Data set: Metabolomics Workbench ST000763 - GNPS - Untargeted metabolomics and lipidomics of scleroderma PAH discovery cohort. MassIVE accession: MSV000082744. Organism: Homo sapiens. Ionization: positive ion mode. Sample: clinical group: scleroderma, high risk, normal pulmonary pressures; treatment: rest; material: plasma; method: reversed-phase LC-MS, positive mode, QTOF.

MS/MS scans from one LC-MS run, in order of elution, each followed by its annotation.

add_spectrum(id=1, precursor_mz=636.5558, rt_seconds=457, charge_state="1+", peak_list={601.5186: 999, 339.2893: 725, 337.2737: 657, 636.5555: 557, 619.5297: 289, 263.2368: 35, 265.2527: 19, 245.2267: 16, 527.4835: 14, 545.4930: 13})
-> Level 3: DG 18:1_18:2 | C39H70O5 | [M+NH4]+.
Annotated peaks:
- 636.5555 C39H74NO5+ (precursor)
- 619.5297 C39H71O5+ (loss of NH3)
- 601.5186 C39H69O4+ (loss of H2O + NH3)
- 339.2893 C21H39O3+
- 337.2737 C21H37O3+

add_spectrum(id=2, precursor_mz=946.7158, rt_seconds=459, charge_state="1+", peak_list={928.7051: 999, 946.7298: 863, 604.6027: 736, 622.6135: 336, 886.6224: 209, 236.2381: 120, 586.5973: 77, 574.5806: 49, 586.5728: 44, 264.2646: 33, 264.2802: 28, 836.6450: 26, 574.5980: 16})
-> C52H100NO13+; most likely C52H99NO13 as [M+H]+. No structure assigned. Likely class: Sphingolipids. (p = 0.98).
Annotated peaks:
- 946.7298 C52H100NO13+ (precursor)
- 928.7051 C52H98NO12+ (loss of H2O)
- 622.6135 C40H80NO3+
- 604.6027 C40H78NO2+
- 236.2381 C16H30N+

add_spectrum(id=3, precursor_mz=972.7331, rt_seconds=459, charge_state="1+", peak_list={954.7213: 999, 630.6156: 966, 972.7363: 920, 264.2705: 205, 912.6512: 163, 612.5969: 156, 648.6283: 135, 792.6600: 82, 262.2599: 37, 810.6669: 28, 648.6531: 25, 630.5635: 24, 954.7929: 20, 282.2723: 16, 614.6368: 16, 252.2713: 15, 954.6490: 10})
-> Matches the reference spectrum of Hex2Cer 18:1;O2/24:1: C54H101NO13, ion [M+H]+.
Annotated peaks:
- 972.7363 C54H102NO13+ (precursor)
- 954.7213 C54H100NO12+ (loss of H2O)
- 630.6156 C42H80NO2+

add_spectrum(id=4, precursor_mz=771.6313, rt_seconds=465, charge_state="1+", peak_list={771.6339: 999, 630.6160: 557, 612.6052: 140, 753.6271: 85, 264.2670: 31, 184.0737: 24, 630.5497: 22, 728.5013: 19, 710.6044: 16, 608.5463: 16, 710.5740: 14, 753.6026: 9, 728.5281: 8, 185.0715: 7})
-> C44H88N2O6P+; most likely C44H87N2O6P as [M+H]+. No structure assigned. (p = 0.99).
Annotated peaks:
- 771.6339 C44H88N2O6P+ (precursor)
- 753.6271 C44H86N2O5P+ (loss of H2O)
- 630.6160 C42H80NO2+
- 184.0737 C5H15NO4P+

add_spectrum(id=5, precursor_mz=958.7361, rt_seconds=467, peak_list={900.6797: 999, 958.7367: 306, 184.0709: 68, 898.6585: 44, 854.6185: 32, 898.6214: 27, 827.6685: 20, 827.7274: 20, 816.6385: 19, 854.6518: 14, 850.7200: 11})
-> Unassigned.

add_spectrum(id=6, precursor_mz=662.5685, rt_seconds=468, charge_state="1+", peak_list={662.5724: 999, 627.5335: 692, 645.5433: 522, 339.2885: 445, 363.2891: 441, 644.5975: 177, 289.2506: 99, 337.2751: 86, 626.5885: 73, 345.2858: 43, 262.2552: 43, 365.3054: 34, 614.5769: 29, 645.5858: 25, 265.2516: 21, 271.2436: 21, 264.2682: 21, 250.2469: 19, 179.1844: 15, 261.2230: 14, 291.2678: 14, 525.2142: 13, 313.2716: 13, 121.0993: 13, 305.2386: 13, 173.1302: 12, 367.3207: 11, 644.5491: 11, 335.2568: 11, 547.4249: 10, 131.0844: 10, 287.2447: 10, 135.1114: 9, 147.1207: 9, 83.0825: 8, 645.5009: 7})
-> Head-group and chain ions give diacylglycerol: DG 18:1_20:3, C41H72O5, [M+NH4]+.
Annotated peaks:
- 662.5724 C41H76NO5+ (precursor)
- 645.5433 C41H73O5+ (loss of NH3)
- 627.5335 C41H71O4+ (loss of H2O + NH3)
- 365.3054 C23H41O3+
- 363.2891 C23H39O3+
- 339.2885 C21H39O3+
- 337.2751 C21H37O3+

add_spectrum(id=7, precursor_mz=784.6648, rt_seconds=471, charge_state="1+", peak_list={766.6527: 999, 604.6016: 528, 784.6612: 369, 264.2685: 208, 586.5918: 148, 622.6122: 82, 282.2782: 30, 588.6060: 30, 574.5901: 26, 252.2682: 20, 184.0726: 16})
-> C46H90NO8+; most likely C46H89NO8 as [M+H]+. No structure assigned. (p = 1.00).
Annotated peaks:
- 784.6612 C46H90NO8+ (precursor)
- 766.6527 C46H88NO7+ (loss of H2O)
- 622.6122 C40H80NO3+
- 604.6016 C40H78NO2+
- 586.5918 C40H76NO+
- 264.2685 C18H34N+

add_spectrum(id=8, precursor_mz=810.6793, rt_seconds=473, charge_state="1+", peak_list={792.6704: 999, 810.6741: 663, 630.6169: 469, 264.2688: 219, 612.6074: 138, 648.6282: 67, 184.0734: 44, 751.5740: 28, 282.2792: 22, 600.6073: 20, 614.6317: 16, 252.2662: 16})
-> Tentative: HexCer 18:1;O2/24:1 (C48H91NO8, [M+H]+).
Annotated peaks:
- 810.6741 C48H92NO8+ (precursor)
- 792.6704 C48H90NO7+ (loss of H2O)
- 630.6169 C42H80NO2+
- 612.6074 C42H78NO+
- 600.6073 C41H78NO+
- 282.2792 C18H36NO+
- 264.2688 C18H34N+

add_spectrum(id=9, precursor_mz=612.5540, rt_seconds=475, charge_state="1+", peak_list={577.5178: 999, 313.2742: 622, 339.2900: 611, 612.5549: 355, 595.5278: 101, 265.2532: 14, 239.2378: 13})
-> Lipid: DG 16:0_18:1 (C37H70O5, [M+NH4]+).
Annotated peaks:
- 612.5549 C37H74NO5+ (precursor)
- 595.5278 C37H71O5+ (loss of NH3)
- 577.5178 C37H69O4+ (loss of H2O + NH3)
- 339.2900 C21H39O3+
- 313.2742 C19H37O3+

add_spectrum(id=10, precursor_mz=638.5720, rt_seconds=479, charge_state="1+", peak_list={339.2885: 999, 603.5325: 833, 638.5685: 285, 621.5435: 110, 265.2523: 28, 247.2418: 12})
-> [M+NH4]+ of DG 18:1_18:1, C39H72O5 (rule-based lipid annotation).
Annotated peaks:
- 638.5685 C39H76NO5+ (precursor)
- 621.5435 C39H73O5+ (loss of NH3)
- 603.5325 C39H71O4+ (loss of H2O + NH3)
- 339.2885 C21H39O3+

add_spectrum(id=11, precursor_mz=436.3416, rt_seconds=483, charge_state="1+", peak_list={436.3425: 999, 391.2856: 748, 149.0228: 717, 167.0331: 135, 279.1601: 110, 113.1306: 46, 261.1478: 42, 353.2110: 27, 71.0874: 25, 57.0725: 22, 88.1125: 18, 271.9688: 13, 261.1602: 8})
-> C26H46NO4+; most likely C26H42O4 as [M+NH4]+. No structure assigned. (p = 0.94).
Annotated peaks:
- 436.3425 C26H46NO4+ (precursor)
- 391.2856 C24H39O4+ (loss of C2H7N)
- 279.1601 C16H23O4+
- 167.0331 C8H7O4+
- 149.0228 C8H5O3+

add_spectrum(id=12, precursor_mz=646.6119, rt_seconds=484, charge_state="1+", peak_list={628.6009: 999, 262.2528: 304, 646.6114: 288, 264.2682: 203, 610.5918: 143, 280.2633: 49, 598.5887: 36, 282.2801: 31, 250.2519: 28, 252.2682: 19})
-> Composition C42H80NO3+; not identified further. Likely class: Sphingolipids. (p = 0.99).
Annotated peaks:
- 646.6114 C42H80NO3+ (precursor)
- 628.6009 C42H78NO2+ (loss of H2O)
- 610.5918 C42H76NO+ (loss of 2 H2O)
- 280.2633 C18H34NO+
- 264.2682 C18H34N+
- 262.2528 C18H32N+

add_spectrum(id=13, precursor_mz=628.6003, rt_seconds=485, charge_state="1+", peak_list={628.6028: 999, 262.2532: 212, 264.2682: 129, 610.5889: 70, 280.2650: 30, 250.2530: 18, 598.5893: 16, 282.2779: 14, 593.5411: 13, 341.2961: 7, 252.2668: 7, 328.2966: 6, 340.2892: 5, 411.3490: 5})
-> Composition C42H78NO2+; not identified further. (p = 0.99).
Annotated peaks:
- 628.6028 C42H78NO2+ (precursor)
- 282.2779 C18H36NO+
- 280.2650 C18H34NO+
- 264.2682 C18H34N+
- 262.2532 C18H32N+
- 250.2530 C17H32N+

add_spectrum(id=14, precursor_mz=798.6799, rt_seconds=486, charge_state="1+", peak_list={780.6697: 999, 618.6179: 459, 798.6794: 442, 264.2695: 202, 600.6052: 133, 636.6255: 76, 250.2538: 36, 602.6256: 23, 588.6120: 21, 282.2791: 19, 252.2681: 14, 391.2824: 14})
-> C47H92NO8+; most likely C47H91NO8 as [M+H]+. No structure assigned. Likely class: Sphingolipids. (p = 1.00).
Annotated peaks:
- 798.6794 C47H92NO8+ (precursor)
- 780.6697 C47H90NO7+ (loss of H2O)
- 618.6179 C41H80NO2+
- 600.6052 C41H78NO+
- 264.2695 C18H34N+

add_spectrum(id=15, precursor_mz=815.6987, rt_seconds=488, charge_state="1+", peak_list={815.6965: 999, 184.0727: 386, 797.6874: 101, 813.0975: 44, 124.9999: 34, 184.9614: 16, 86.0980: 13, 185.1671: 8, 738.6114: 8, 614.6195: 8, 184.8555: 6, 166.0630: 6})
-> SM 42:1;O2, C47H95N2O6P, [M+H]+; sphingomyelin by its class-specific fragments.
Annotated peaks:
- 815.6965 C47H96N2O6P+ (precursor)
- 797.6874 C47H94N2O5P+ (loss of H2O)
- 184.0727 C5H15NO4P+
- 124.9999 C2H6O4P+

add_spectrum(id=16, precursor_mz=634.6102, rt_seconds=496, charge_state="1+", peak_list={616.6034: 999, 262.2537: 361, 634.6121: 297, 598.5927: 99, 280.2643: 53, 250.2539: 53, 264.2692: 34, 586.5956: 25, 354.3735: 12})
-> C41H80NO3+; most likely C41H79NO3 as [M+H]+. No structure assigned. (p = 0.99).
Annotated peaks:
- 634.6121 C41H80NO3+ (precursor)
- 616.6034 C41H78NO2+ (loss of H2O)
- 598.5927 C41H76NO+ (loss of 2 H2O)
- 280.2643 C18H34NO+
- 262.2537 C18H32N+
- 250.2539 C17H32N+

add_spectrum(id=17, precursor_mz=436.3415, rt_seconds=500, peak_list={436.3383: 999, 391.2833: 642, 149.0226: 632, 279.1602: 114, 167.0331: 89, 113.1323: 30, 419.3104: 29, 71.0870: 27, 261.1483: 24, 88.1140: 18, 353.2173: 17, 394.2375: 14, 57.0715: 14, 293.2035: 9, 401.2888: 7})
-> Not annotated.

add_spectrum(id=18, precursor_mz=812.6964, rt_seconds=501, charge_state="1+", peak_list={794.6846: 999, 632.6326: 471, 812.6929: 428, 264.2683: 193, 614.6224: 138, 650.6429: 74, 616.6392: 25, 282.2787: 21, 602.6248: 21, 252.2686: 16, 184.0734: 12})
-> C48H94NO8+; most likely C48H93NO8 as [M+H]+. No structure assigned. (p = 1.00).
Annotated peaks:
- 812.6929 C48H94NO8+ (precursor)
- 794.6846 C48H92NO7+ (loss of H2O)
- 650.6429 C42H84NO3+
- 632.6326 C42H82NO2+
- 614.6224 C42H80NO+
- 264.2683 C18H34N+
